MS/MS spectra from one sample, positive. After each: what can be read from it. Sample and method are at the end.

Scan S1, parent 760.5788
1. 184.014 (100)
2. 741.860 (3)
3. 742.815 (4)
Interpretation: Composition C42H83NO8P+; not identified further. Class: Glycerophospholipids. (p = 0.92). RT 4105 s.

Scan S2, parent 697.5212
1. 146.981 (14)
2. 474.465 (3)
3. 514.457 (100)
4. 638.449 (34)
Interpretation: Lipid SM 32:1;O2 (C37H75N2O6P, [M+Na]+); chains and positions are not fixed. (p = 0.97). RT 2671 s.
Peak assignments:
  638.449 C34H66NNaO6P+ (loss of C3H9N)
  514.457 C32H61NNaO2+
  146.981 C2H5NaO4P+

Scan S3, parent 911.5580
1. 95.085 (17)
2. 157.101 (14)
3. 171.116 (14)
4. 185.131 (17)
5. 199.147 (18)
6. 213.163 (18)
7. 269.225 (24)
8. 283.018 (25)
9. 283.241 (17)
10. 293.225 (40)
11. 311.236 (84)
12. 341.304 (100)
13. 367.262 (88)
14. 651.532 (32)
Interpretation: Ion C49H84O13P+, likely [M+H]+ of C49H83O13P; structure open. (p = 0.92). RT 2970 s.
Peak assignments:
  367.262 C25H35O2+
  341.304 C21H41O3+
  311.236 C22H31O+
  293.225 C22H29+
  283.241 C21H31+
  269.225 C20H29+
  213.163 C16H21+
  199.147 C15H19+
  185.131 C14H17+
  171.116 C13H15+
  157.101 C12H13+
  95.085 C7H11+

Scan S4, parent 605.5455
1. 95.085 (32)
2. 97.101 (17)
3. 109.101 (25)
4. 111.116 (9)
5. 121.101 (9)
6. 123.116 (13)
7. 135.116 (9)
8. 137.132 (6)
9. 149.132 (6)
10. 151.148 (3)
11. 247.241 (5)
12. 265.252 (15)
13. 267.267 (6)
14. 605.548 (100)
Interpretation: Ion C39H73O4+, likely [M+H-H2O]+ of C39H74O5; structure open. (p = 0.95). RT 3158 s.
Peak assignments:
  605.548 C39H73O4+ (precursor)
  267.267 C18H35O+
  265.252 C18H33O+
  247.241 C18H31+
  151.148 C11H19+
  149.132 C11H17+
  137.132 C10H17+
  135.116 C10H15+
  123.116 C9H15+
  121.101 C9H13+
  111.116 C8H15+
  109.101 C8H13+
  97.101 C7H13+
  95.085 C7H11+

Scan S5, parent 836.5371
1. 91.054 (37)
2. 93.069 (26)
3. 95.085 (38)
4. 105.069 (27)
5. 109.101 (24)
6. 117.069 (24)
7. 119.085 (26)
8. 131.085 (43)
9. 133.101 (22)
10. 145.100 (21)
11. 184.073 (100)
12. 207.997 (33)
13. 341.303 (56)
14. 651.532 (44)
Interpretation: PS 40:6, C46H78NO10P, [M+H]+; phosphatidylserine by its class-specific fragments. RT 3060 s.
Peak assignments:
  341.303 C21H41O3+
  145.100 C11H13+
  133.101 C10H13+
  131.085 C10H11+
  119.085 C9H11+
  117.069 C9H9+
  109.101 C8H13+
  105.069 C8H9+
  95.085 C7H11+
  93.069 C7H9+
  91.054 C7H7+

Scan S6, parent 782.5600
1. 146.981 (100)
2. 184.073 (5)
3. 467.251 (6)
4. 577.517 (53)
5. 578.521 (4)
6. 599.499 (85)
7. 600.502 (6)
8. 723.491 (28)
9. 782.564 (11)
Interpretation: Lipid PC 34:1 (C42H82NO8P, [M+Na]+); chains and positions are not fixed. (p = 0.97). RT 3325 s.
Peak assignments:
  782.564 C42H82NNaO8P+ (precursor)
  723.491 C39H73NaO8P+ (loss of C3H9N)
  599.499 C37H68NaO4+
  467.251 C23H41NaO6P+
  146.981 C2H5NaO4P+

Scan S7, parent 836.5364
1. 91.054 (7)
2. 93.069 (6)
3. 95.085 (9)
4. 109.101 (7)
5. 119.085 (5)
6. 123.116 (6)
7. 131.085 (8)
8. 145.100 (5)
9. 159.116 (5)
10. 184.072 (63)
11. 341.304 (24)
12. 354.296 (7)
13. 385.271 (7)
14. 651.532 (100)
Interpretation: Fragments are those of a phosphatidylserine. Mass fits PS 40:6, C46H78NO10P, as [M+H]+. RT 3001 s.
Peak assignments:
  341.304 C21H41O3+
  159.116 C12H15+
  145.100 C11H13+
  131.085 C10H11+
  123.116 C9H15+
  119.085 C9H11+
  109.101 C8H13+
  95.085 C7H11+
  93.069 C7H9+
  91.054 C7H7+

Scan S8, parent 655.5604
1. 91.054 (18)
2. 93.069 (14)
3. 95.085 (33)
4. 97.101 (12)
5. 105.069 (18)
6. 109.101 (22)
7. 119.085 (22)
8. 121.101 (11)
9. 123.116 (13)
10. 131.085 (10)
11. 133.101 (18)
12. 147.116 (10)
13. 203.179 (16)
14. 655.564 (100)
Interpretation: Ion C43H75O4+, likely [M+H-H2O]+ of C43H76O5; structure open. (p = 0.97). RT 3167 s.
Peak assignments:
  655.564 C43H75O4+ (precursor)
  203.179 C15H23+
  147.116 C11H15+
  133.101 C10H13+
  131.085 C10H11+
  123.116 C9H15+
  121.101 C9H13+
  119.085 C9H11+
  109.101 C8H13+
  105.069 C8H9+
  97.101 C7H13+
  95.085 C7H11+
  93.069 C7H9+
  91.054 C7H7+

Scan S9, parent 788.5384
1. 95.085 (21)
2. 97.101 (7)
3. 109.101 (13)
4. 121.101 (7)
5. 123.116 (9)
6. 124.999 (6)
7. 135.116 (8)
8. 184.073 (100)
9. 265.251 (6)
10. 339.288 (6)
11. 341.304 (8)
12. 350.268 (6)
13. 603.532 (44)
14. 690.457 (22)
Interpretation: [M+H]+ of PS 36:2, C42H78NO10P (rule-based lipid annotation). Only the total of carbons and double bonds is known. RT 3080 s.
Peak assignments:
  690.457 C40H67O7P+•
  603.532 C39H71O4+
  350.268 C21H36NO3+
  341.304 C21H41O3+
  339.288 C21H39O3+
  265.251 C18H33O+
  135.116 C10H15+
  123.116 C9H15+
  121.101 C9H13+
  109.101 C8H13+
  97.101 C7H13+
  95.085 C7H11+

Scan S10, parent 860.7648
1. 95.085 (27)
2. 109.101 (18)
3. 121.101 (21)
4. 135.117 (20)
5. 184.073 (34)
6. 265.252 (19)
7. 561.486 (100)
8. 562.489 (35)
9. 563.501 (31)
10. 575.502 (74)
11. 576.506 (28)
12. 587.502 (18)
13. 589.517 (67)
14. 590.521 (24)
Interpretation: [M+NH4]+ of TG 51:3, C54H98O6 (rule-based lipid annotation). RT 4215 s.
Peak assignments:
  589.517 C38H69O4+
  587.502 C38H67O4+
  575.502 C37H67O4+
  563.501 C36H67O4+
  561.486 C36H65O4+
  265.252 C18H33O+
  135.117 C10H15+
  121.101 C9H13+
  109.101 C8H13+
  95.085 C7H11+

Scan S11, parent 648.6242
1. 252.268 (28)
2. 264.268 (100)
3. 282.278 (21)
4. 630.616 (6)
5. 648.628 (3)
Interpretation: Cer 18:1;O2/24:1, C42H81NO3, [M+H]+; ceramide by its class-specific fragments. RT 3769 s.
Peak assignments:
  648.628 C42H82NO3+ (precursor)
  630.616 C42H80NO2+ (loss of H2O)
  282.278 C18H36NO+
  264.268 C18H34N+
  252.268 C17H34N+

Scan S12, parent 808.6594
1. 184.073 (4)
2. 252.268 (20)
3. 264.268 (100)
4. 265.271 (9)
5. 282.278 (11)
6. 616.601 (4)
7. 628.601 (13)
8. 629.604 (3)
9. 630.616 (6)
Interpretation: hexosylceramide; HexCer 18:1;O2/24:2; C48H89NO8; [M+H]+. RT 3627 s.
Peak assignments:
  630.616 C42H80NO2+
  628.601 C42H78NO2+
  282.278 C18H36NO+
  264.268 C18H34N+
  252.268 C17H34N+

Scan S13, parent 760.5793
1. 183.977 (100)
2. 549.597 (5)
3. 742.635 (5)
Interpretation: Composition C42H83NO8P+; not identified further. (p = 0.97). RT 2639 s.

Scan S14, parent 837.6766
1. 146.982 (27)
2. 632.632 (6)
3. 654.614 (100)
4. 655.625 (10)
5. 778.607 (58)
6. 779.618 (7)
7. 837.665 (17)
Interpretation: Ion C47H95N2NaO6P+, likely [M+Na]+ of C47H95N2O6P; structure open. Class: Sphingolipids. (p = 0.99). RT 3718 s.
Peak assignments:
  778.607 C44H86NNaO6P+ (loss of C3H9N)
  632.632 C42H82NO2+
  146.982 C2H5NaO4P+

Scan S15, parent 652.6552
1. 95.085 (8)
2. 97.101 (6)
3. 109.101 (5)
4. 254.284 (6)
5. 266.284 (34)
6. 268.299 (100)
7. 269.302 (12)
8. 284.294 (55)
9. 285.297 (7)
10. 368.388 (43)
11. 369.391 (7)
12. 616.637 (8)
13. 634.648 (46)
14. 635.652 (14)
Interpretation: [M+H]+ of Cer 42:0;O2, C42H85NO3; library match, given at the level the spectrum supports. Sum composition; the individual chains are not resolved. RT 3970 s.
Peak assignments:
  634.648 C42H84NO2+ (loss of H2O)
  616.637 C42H82NO+ (loss of 2 H2O)
  368.388 C24H50NO+
  284.294 C18H38NO+
  268.299 C18H38N+
  266.284 C18H36N+
  254.284 C17H36N+
  109.101 C8H13+
  97.101 C7H13+
  95.085 C7H11+

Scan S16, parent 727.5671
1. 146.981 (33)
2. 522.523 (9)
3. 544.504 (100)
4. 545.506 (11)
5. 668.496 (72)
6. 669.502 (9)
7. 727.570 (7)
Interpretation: Ion C39H81N2NaO6P+, likely [M+Na]+ of C39H81N2O6P; structure open. (p = 0.94). RT 3138 s.
Peak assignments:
  727.570 C39H81N2NaO6P+ (precursor)
  668.496 C36H72NNaO6P+ (loss of C3H9N)
  544.504 C34H67NNaO2+
  522.523 C34H68NO2+
  146.981 C2H5NaO4P+

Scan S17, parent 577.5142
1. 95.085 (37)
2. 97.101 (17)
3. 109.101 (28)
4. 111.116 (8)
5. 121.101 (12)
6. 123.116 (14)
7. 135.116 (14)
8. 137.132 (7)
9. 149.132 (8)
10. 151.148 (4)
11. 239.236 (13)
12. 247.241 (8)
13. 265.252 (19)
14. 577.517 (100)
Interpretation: Composition C37H69O4+; not identified further. Class: Glycerolipids. (p = 1.00). RT 3680 s.
Peak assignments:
  577.517 C37H69O4+ (precursor)
  265.252 C18H33O+
  247.241 C18H31+
  239.236 C16H31O+
  151.148 C11H19+
  149.132 C11H17+
  137.132 C10H17+
  135.116 C10H15+
  123.116 C9H15+
  121.101 C9H13+
  111.116 C8H15+
  109.101 C8H13+
  97.101 C7H13+
  95.085 C7H11+

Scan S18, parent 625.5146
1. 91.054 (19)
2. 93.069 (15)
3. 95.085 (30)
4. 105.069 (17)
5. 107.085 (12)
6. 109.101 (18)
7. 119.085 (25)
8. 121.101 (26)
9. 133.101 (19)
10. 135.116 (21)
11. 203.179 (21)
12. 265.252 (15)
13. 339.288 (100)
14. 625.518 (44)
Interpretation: Ion C41H69O4+, likely [M+H-H2O]+ of C41H70O5; structure open. (p = 0.98). RT 2784 s.
Peak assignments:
  625.518 C41H69O4+ (precursor)
  339.288 C21H39O3+
  265.252 C18H33O+
  203.179 C15H23+
  135.116 C10H15+
  133.101 C10H13+
  121.101 C9H13+
  119.085 C9H11+
  109.101 C8H13+
  107.085 C8H11+
  105.069 C8H9+
  95.085 C7H11+
  93.069 C7H9+
  91.054 C7H7+

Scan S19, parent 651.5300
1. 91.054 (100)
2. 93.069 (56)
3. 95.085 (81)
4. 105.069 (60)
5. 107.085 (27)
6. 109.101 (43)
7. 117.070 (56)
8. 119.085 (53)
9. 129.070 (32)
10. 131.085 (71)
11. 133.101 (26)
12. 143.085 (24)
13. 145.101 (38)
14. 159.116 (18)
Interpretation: Ion C43H71O4+, likely [M+H-H2O]+ of C43H72O5; structure open. (p = 0.95). RT 3377 s.
Peak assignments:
  159.116 C12H15+
  145.101 C11H13+
  143.085 C11H11+
  133.101 C10H13+
  131.085 C10H11+
  129.070 C10H9+
  119.085 C9H11+
  117.070 C9H9+
  109.101 C8H13+
  107.085 C8H11+
  105.069 C8H9+
  95.085 C7H11+
  93.069 C7H9+
  91.054 C7H7+

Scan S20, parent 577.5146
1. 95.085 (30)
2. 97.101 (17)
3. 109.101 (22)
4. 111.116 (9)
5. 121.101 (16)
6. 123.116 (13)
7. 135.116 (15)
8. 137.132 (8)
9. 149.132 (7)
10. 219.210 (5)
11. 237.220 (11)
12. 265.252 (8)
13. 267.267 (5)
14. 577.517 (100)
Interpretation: Composition C37H69O4+; not identified further. Class: Glycerolipids. (p = 1.00). RT 2974 s.
Peak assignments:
  577.517 C37H69O4+ (precursor)
  267.267 C18H35O+
  265.252 C18H33O+
  237.220 C16H29O+
  219.210 C16H27+
  149.132 C11H17+
  137.132 C10H17+
  135.116 C10H15+
  123.116 C9H15+
  121.101 C9H13+
  111.116 C8H15+
  109.101 C8H13+
  97.101 C7H13+
  95.085 C7H11+

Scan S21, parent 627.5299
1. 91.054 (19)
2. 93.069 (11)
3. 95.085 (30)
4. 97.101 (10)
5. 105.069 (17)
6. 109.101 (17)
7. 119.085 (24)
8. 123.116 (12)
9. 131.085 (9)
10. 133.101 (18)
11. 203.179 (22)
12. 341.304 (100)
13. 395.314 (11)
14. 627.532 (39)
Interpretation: Ion C41H71O4+, likely [M+H-H2O]+ of C41H72O5; structure open. (p = 0.95). RT 3405 s.
Peak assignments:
  627.532 C41H71O4+ (precursor)
  395.314 C24H43O4+
  341.304 C21H41O3+
  203.179 C15H23+
  133.101 C10H13+
  131.085 C10H11+
  123.116 C9H15+
  119.085 C9H11+
  109.101 C8H13+
  105.069 C8H9+
  97.101 C7H13+
  95.085 C7H11+
  93.069 C7H9+
  91.054 C7H7+

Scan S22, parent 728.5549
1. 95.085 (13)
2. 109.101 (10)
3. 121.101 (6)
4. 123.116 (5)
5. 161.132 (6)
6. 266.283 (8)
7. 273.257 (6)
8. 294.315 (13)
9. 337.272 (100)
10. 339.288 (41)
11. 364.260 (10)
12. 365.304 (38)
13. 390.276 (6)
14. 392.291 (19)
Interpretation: Ion C41H79NO7P+, likely [M+H]+ of C41H78NO7P; structure open. (p = 0.99). RT 3541 s.
Peak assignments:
  392.291 C20H43NO4P+
  390.276 C20H41NO4P+
  365.304 C23H41O3+
  364.260 C18H39NO4P+
  339.288 C21H39O3+
  337.272 C21H37O3+
  294.315 C20H40N+
  273.257 C20H33+
  266.283 C18H36N+
  161.132 C12H17+
  123.116 C9H15+
  121.101 C9H13+
  109.101 C8H13+
  95.085 C7H11+

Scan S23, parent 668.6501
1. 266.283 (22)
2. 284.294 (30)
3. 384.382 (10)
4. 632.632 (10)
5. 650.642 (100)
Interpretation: Ion C42H86NO4+, likely [M+H]+ of C42H85NO4; structure open. Class: Sphingolipids. (p = 1.00). RT 3811 s.
Peak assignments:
  650.642 C42H84NO3+ (loss of H2O)
  632.632 C42H82NO2+ (loss of 2 H2O)
  384.382 C24H50NO2+
  284.294 C18H38NO+
  266.283 C18H36N+

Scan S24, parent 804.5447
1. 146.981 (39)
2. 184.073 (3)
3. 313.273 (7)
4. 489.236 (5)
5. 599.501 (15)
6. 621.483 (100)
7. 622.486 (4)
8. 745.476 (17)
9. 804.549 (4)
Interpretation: Ion C44H80NNaO8P+, likely [M+Na]+ of C44H80NO8P; structure open. (p = 0.95). RT 3170 s.
Peak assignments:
  804.549 C44H80NNaO8P+ (precursor)
  745.476 C41H71NaO8P+ (loss of C3H9N)
  489.236 C25H39NaO6P+
  313.273 C19H37O3+
  146.981 C2H5NaO4P+

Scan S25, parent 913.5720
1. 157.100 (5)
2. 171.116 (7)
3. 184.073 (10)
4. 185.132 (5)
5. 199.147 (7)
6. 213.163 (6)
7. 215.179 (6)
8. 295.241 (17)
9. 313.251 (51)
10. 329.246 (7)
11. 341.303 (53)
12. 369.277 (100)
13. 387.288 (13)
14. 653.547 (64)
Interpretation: Ion C49H86O13P+, likely [M+H]+ of C49H85O13P; structure open. (p = 0.99). RT 3044 s.
Peak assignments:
  387.288 C25H39O3+
  369.277 C25H37O2+
  341.303 C21H41O3+
  329.246 C22H33O2+
  313.251 C22H33O+
  295.241 C22H31+
  215.179 C16H23+
  213.163 C16H21+
  199.147 C15H19+
  185.132 C14H17+
  171.116 C13H15+
  157.100 C12H13+

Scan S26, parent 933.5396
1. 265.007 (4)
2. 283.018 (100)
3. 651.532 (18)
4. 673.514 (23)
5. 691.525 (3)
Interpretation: Lipid PI 40:6 (C49H83O13P, [M+Na]+); chains and positions are not fixed. (p = 0.98). RT 2971 s.
Peak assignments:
  283.018 C6H13NaO9P+
  265.007 C6H11NaO8P+

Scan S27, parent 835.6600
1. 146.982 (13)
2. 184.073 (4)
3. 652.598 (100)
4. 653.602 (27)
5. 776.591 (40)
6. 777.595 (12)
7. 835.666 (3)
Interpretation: Ion C47H93N2NaO6P+, likely [M+Na]+ of C47H93N2O6P; structure open. Class: Sphingolipids. (p = 0.96). RT 3653 s.
Peak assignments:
  835.666 C47H93N2NaO6P+ (precursor)
  776.591 C44H84NNaO6P+ (loss of C3H9N)
  146.982 C2H5NaO4P+

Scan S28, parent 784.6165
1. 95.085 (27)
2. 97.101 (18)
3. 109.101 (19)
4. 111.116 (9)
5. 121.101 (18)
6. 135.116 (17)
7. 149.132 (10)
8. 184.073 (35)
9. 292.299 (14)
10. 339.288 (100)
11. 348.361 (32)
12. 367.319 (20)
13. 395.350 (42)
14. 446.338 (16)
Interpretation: Lipid PE O-40:3 (C45H86NO7P, [M+H]+); chains and positions are not fixed. (p = 0.98). RT 3783 s.
Peak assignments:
  446.338 C24H49NO4P+
  395.350 C25H47O3+
  367.319 C23H43O3+
  348.361 C24H46N+
  339.288 C21H39O3+
  292.299 C20H38N+
  184.073 C5H15NO4P+
  149.132 C11H17+
  135.116 C10H15+
  121.101 C9H13+
  111.116 C8H15+
  109.101 C8H13+
  97.101 C7H13+
  95.085 C7H11+

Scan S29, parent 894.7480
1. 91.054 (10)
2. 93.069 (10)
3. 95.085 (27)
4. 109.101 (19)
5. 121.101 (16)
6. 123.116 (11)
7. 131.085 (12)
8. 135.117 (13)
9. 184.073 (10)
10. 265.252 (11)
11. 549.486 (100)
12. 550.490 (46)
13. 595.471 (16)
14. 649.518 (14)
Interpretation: Level 3: TG 54:7 | C57H96O6 | [M+NH4]+. RT 4159 s.
Peak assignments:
  649.518 C43H69O4+
  595.471 C39H63O4+
  549.486 C35H65O4+
  265.252 C18H33O+
  135.117 C10H15+
  131.085 C10H11+
  123.116 C9H15+
  121.101 C9H13+
  109.101 C8H13+
  95.085 C7H11+
  93.069 C7H9+
  91.054 C7H7+

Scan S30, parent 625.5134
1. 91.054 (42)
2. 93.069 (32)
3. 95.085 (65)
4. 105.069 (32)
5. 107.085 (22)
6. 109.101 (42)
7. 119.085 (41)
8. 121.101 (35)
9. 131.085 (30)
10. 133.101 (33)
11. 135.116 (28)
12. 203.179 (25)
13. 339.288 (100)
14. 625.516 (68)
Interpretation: Ion C41H69O4+, likely [M+H-H2O]+ of C41H70O5; structure open. Class: Glycerolipids. (p = 0.98). RT 3241 s.
Peak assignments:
  625.516 C41H69O4+ (precursor)
  339.288 C21H39O3+
  203.179 C15H23+
  135.116 C10H15+
  133.101 C10H13+
  131.085 C10H11+
  121.101 C9H13+
  119.085 C9H11+
  109.101 C8H13+
  107.085 C8H11+
  105.069 C8H9+
  95.085 C7H11+
  93.069 C7H9+
  91.054 C7H7+

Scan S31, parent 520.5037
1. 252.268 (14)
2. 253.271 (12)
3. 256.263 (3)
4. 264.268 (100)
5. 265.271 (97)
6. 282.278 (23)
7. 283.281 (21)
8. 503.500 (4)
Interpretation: Lipid: Cer 18:1;O2/16:0 (C34H67NO3, [M+H-H2O]+). RT 3362 s.
Peak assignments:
  282.278 C18H36NO+
  264.268 C18H34N+
  252.268 C17H34N+

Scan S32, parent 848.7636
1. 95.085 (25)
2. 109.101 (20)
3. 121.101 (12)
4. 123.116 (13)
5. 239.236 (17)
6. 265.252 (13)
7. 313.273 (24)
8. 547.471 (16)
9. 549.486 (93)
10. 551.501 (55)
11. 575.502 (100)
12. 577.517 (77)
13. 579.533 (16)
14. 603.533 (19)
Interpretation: Level 3: TG 50:2 | C53H98O6 | [M+NH4]+. RT 4258 s.
Peak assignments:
  603.533 C39H71O4+
  579.533 C37H71O4+
  577.517 C37H69O4+
  575.502 C37H67O4+
  551.501 C35H67O4+
  549.486 C35H65O4+
  547.471 C35H63O4+
  313.273 C19H37O3+
  265.252 C18H33O+
  239.236 C16H31O+
  123.116 C9H15+
  121.101 C9H13+
  109.101 C8H13+
  95.085 C7H11+

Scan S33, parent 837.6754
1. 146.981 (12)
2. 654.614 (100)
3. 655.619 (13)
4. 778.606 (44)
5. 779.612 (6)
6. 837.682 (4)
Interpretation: Ion C47H95N2NaO6P+, likely [M+Na]+ of C47H95N2O6P; structure open. Class: Sphingolipids. (p = 0.99). RT 3825 s.
Peak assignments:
  837.682 C47H95N2NaO6P+ (precursor)
  778.606 C44H86NNaO6P+ (loss of C3H9N)
  146.981 C2H5NaO4P+

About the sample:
Source: Homo sapiens
Acquired on: LTQ Orbitrap Velos
Sample: method: lipidomics, positive mode; time: 0 hours; material: Calu-3 2B4 cells; treatment: MERS-CoV expressing RFP infection
Project: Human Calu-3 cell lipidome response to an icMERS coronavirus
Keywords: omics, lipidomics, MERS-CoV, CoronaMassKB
